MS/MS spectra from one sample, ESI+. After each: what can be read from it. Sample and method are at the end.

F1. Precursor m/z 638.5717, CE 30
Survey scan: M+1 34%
mz: 95.085 | h: 15 | ann: C7H11+; mz: 228.745 | h: 13; mz: 268.265 | h: 19; mz: 269.896 | h: 15; mz: 337.274 | h: 91; mz: 341.303 | h: 100; mz: 342.305 | h: 18; mz: 461.791 | h: 13; mz: 603.534 | h: 50 | ann: C39H71O4+
Level 3: DG 18:0_18:2 | C39H72O5 | [M+NH4]+. Eluted at 17.4 min.

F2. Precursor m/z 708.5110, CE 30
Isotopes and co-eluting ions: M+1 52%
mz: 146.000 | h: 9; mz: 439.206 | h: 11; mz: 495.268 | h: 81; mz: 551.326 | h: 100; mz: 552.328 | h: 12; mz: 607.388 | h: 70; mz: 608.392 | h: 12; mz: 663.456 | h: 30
Unknown. Eluted at 17.3 min.

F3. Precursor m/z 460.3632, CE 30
mz: 59.060 | h: 30; mz: 88.112 | h: 100; mz: 102.128 | h: 54; mz: 119.086 | h: 69 | ann: C9H11+; mz: 131.011 | h: 20; mz: 136.877 | h: 20; mz: 159.065 | h: 80 | ann: C7H11O4+; mz: 383.315 | h: 53 | ann: C23H43O4+
Ion formula C25H50NO6+; adduct and structure open. Eluted at 17.3 min.

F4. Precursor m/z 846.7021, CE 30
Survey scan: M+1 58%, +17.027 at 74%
mz: 184.073 | h: 12 | ann: C9H12O4+•; mz: 250.254 | h: 20; mz: 261.032 | h: 9; mz: 268.263 | h: 44 | ann: C17H34NO+; mz: 286.275 | h: 17; mz: 339.380 | h: 8; mz: 648.630 | h: 13; mz: 666.638 | h: 100 | ann: C42H84NO4+
C48H96NO10+; most likely C48H95NO10 as [M+H]+. No structure assigned. Likely class: Sphingolipids. Eluted at 17.3 min.

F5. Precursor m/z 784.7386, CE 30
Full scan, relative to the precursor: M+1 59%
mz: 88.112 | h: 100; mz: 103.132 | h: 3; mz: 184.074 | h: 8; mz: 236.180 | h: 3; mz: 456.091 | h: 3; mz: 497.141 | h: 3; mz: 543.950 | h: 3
Unassigned. Eluted at 17.3 min.

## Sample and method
Organism: Caenorhabditis elegans
MS platform: Thermo Orbitrap ID-X Tribrid
Genotype: osm-8(dr170) mutant
Material: whole worms (day 1 adults)
Method: positive mode lipidomics, C18
Medium: NGM plates with OP50, 51 mM NaCl
Time: day 1 adult
Sample: sample source: C.Elegans tissue
Project: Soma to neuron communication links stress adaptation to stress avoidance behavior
